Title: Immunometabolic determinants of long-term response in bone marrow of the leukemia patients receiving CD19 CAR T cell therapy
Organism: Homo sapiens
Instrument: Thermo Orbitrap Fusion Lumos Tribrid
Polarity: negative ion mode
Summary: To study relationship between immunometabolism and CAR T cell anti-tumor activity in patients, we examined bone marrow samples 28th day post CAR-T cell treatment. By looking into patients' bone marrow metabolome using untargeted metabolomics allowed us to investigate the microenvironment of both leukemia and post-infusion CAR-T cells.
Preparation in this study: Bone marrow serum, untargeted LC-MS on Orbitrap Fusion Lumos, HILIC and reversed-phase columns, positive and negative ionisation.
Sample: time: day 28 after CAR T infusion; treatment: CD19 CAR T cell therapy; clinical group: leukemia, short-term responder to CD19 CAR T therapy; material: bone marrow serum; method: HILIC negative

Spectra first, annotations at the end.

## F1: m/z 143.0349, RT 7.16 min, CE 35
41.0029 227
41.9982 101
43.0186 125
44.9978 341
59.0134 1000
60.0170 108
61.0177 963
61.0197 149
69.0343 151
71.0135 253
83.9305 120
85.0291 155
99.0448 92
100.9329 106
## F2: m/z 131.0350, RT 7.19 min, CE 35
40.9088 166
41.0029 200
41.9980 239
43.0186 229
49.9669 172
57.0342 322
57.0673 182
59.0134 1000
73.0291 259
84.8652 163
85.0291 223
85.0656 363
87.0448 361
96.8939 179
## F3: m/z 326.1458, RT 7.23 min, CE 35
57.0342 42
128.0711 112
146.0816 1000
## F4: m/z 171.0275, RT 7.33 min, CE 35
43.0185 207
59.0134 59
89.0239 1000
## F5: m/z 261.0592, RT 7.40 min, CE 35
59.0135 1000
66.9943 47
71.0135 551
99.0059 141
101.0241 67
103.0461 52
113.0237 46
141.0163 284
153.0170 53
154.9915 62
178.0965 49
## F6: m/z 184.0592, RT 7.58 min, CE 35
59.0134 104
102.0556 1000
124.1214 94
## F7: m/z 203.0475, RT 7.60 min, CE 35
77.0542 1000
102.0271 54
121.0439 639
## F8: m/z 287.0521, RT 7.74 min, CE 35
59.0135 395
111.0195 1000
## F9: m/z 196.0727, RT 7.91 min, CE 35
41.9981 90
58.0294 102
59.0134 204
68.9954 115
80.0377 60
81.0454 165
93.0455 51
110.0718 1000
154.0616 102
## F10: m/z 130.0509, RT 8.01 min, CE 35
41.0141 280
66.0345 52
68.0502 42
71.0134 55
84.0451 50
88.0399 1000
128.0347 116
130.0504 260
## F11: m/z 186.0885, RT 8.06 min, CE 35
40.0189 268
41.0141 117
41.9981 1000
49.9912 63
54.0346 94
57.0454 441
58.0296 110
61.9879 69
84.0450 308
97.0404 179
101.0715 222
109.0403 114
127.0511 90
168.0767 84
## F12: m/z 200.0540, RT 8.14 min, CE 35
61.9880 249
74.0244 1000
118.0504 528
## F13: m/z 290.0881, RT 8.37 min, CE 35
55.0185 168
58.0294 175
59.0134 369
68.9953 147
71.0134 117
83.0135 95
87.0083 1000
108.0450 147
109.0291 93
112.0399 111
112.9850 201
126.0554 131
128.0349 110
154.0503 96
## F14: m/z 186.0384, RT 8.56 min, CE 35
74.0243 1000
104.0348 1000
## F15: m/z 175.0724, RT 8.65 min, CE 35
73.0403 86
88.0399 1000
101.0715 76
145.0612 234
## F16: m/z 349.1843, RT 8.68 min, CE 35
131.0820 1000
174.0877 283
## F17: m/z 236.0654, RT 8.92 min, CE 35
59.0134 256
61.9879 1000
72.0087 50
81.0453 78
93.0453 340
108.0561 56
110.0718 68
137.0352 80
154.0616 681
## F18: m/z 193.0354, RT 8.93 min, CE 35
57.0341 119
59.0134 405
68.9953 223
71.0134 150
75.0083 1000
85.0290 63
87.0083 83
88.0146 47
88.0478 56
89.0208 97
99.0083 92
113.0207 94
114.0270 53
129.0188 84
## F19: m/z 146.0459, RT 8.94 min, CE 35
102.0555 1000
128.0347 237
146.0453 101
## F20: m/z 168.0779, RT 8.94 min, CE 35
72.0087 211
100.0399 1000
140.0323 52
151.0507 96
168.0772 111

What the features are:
F1 (143.0349): Ion formula C6H7O4-; adduct and structure open.
Peaks: 41.0029: C2HO-; 43.0186: C2H3O-; 44.9978: CHO2- (C5H6O2 lost); 59.0134: C2H3O2- (C4H4O2 lost); 69.0343: C4H5O- (C2H2O3 lost); 71.0135: C3H3O2- (C3H4O2 lost); 85.0291: C4H5O2- (C2H2O2 lost); 99.0448: C5H7O2- (CO2 lost)
F2 (131.0350): Ion formula C5H7O4-; adduct and structure open.
Peaks: 41.0029: C2HO- (C3H6O3 lost); 43.0186: C2H3O- (C3H4O3 lost); 57.0342: C3H5O- (C2H2O3 lost); 59.0134: C2H3O2- (C3H4O2 lost); 73.0291: C3H5O2- (C2H2O2 lost); 85.0291: C4H5O2- (CH2O2 lost); 87.0448: C4H7O2- (CO2 lost)
F3 (326.1458): Ion formula C12H24NO9-; adduct and structure open.
Peaks: 57.0342: C3H5O-; 128.0711: C6H10NO2-; 146.0816: C6H12NO3-
F4 (171.0275): Ion formula C5H8NaO5-; adduct and structure open. Another ion of the same compound would help confirm this.
Peaks: 43.0185: C2H3O-; 59.0134: C2H3O2-; 89.0239: C3H5O3- (C2H3NaO2 lost)
F5 (261.0592): Ion formula C8H14NaO8-; adduct and structure open. Another ion of the same compound would help confirm this.
Peaks: 59.0135: C2H3O2-; 71.0135: C3H3O2-; 99.0059: C2H4NaO3-; 101.0241: C4H5O3-; 113.0237: C5H5O3-; 141.0163: C4H6NaO4-; 153.0170: C5H6NaO4-
F6 (184.0592): C6H11NNaO4-; most likely C5H11NO2 as [M-H+HCOONa]-. No structure assigned. Likely class: Carboxylic acids and derivatives. Another ion of the same compound would help confirm this.
Peaks: 59.0134: C2H3O2-; 102.0556: C4H8NO2- (C2H3NaO2 lost)
F7 (203.0475): Unassigned.
F8 (287.0521): Ion formula probably C10H11N2O8-.
Peaks: 59.0135: C2H3O2-; 111.0195: C4H3N2O2-
F9 (196.0727): C8H11N3O3, seen as [M-H]-. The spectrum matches N-Acetylhistidine, CC(O)=NC(Cc1cnc[nH]1)C(=O)O (MSI level 2). (Organic acids and derivatives / Carboxylic acids and derivatives).
Peaks: 41.9981: CNO-; 58.0294: C2H4NO-; 59.0134: C2H3O2- acetate or sugar cross-ring ion; 81.0454: C4H5N2- (*Cc1cnc[nH]1); 93.0455: C5H5N2-; 110.0718: C5H8N3- (C3H2O3 lost); 154.0616: C6H8N3O2- (C2H2O lost)
F10 (130.0509): Level 3: related to the [M-H]- ion of Oxaceprol, CC(=O)N1CC(O)CC1C(=O)O, with -C2H2O (-42.0106 Da). 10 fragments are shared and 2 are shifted. Formula C5H9NO3, [M-H]-. Suggests an acetyl group removed. Treat the relationship as a lead only.
Peaks: 66.0345: C4H4N- (CH2O2 + H2O lost); 68.0502: C4H6N- (CH2O3 lost); 71.0134: C3H3O2- (C2H5NO lost); 84.0451: C4H6NO- (CH2O2 lost); 88.0399: C3H6NO2- (C2H2O lost); 130.0504: C5H8NO3- (precursor)
F11 (186.0885): C7H12N3O3-; most likely C7H13N3O3 as [M-H]-. No structure assigned. Likely class: Carboxylic acids and derivatives.
Possible structures for C7H13N3O3 [M-H]- (probability): 5-amino-2-(1-aminoethylideneamino)-5-oxopentanoic acid, CC(N)=NC(CCC(N)=O)C(=O)O: 8%; CC(=N)NC(=O)CCC(N)C(=O)O (in silico): 6%; CC(N)=NCC(=O)NC(C)C(=O)O (in silico): 3%; other: 83%
Peaks: 40.0189: C2H2N-; 41.9981: CNO-; 54.0346: C3H4N-; 57.0454: C2H5N2-; 58.0296: C2H4NO-; 84.0450: C4H6NO-; 97.0404: C4H5N2O- (C3H7NO2 lost); 101.0715: C4H9N2O- (C3H3NO2 lost); 109.0403: C5H5N2O- (C2H7NO2 lost); 127.0511: C5H7N2O2- (C2H5NO lost); 168.0767: C7H10N3O2- (H2O lost)
F12 (200.0540): Ion formula C6H11NNaO5-; adduct and structure open. Another ion of the same compound would help confirm this.
Peaks: 74.0244: C2H4NO2-; 118.0504: C4H8NO3- (C2H3NaO2 lost)
F13 (290.0881): C11H16NO8-; most likely C11H17NO8 as [M-H]-. No structure assigned.
Possible structures for C11H17NO8 [M-H]- (probability): 5-N-Acetyl-2-deoxy-2,3-didehydro-neuraminic acid, CC(=O)NC1C(O)C=C(C(=O)O)OC1C(O)C(O)CO: 21%; C=C(OC1C(O)C(CO)OC(O)C1NC(C)=O)C(=O)O: 4%; CC(=O)NC1C2CC(O)(OC1C(O)C(O)CO)C(=O)O2: 4%; other: 71%
Peaks: 55.0185: C3H3O-; 58.0294: C2H4NO-; 59.0134: C2H3O2-; 71.0134: C3H3O2-; 83.0135: C4H3O2-; 87.0083: C3H3O3-; 108.0450: C6H6NO-; 109.0291: C6H5O2-; 112.0399: C5H6NO2-; 126.0554: C6H8NO2-; 128.0349: C5H6NO3-; 154.0503: C7H8NO3-
F14 (186.0384): C5H9NNaO5-; most likely C4H9NO3 as [M-H+HCOONa]-. No structure assigned. Likely class: Carboxylic acids and derivatives. Another ion of the same compound would help confirm this.
Peaks: 74.0243: C2H4NO2-; 104.0348: C3H6NO3- (C2H3NaO2 lost)
F15 (175.0724): C6H11N2O4-; most likely C6H12N2O4 as [M-H]-. No structure assigned. Likely class: Carboxylic acids and derivatives.
Possible structures for C6H12N2O4 [M-H]- (probability): H-ser-ala-oh, CC(NC(=O)C(N)CO)C(=O)O: 47%; other: 53%
Peaks: 73.0403: C2H5N2O-; 88.0399: C3H6NO2- (C3H5NO2 lost); 101.0715: C4H9N2O- (C2H2O3 lost); 145.0612: C5H9N2O3- (CH2O lost)
F16 (349.1843): Ion formula C12H25N6O6-; adduct and structure open. Likely class: Carboxylic acids and derivatives.
Peaks: 131.0820: C5H11N2O2-; 174.0877: C6H12N3O3-
F17 (236.0654): Ion formula C8H11N3NaO4-; adduct and structure open. Likely class: Carboxylic acids and derivatives. Another ion of the same compound would help confirm this.
Peaks: 59.0134: C2H3O2-; 72.0087: C2H2NO2-; 81.0453: C4H5N2-; 93.0453: C5H5N2-; 108.0561: C5H6N3-; 110.0718: C5H8N3-; 137.0352: C6H5N2O2- (C2H6NNaO2 lost); 154.0616: C6H8N3O2- (C2H3NaO2 lost)
F18 (193.0354): C6H9O7-; most likely C6H10O7 as [M-H]-. No structure assigned.
Peaks: 57.0341: C3H5O-; 59.0134: C2H3O2-; 71.0134: C3H3O2-; 75.0083: C2H3O3-; 85.0290: C4H5O2-; 87.0083: C3H3O3-; 99.0083: C4H3O3- (C2H6O4 lost); 129.0188: C5H5O4- (CH2O2 + H2O lost)
F19 (146.0459): Ion formula C5H8NO4-; adduct and structure open. Likely class: Carboxylic acids and derivatives.
Peaks: 102.0555: C4H8NO2- (CO2 lost); 128.0347: C5H6NO3- (H2O lost); 146.0453: C5H8NO4- (precursor)
F20 (168.0779): C7H10N3O2-; most likely C7H11N3O2 as [M-H]-. No structure assigned. Likely class: Carboxylic acids and derivatives.
Possible structures for C7H11N3O2 [M-H]- (probability): 2-amino-4-imidazol-1-ylbutanoic acid, NC(CCn1ccnc1)C(=O)O: 15%; 2-amino-4-pyrazol-1-ylbutanoic acid, NC(CCn1cccn1)C(=O)O: 3%; other: 82%
Peaks: 72.0087: C2H2NO2- (C5H8N2 lost); 100.0399: C4H6NO2- (C3H4N2 lost); 151.0507: C7H7N2O2- (NH3 lost); 168.0772: C7H10N3O2- (precursor)
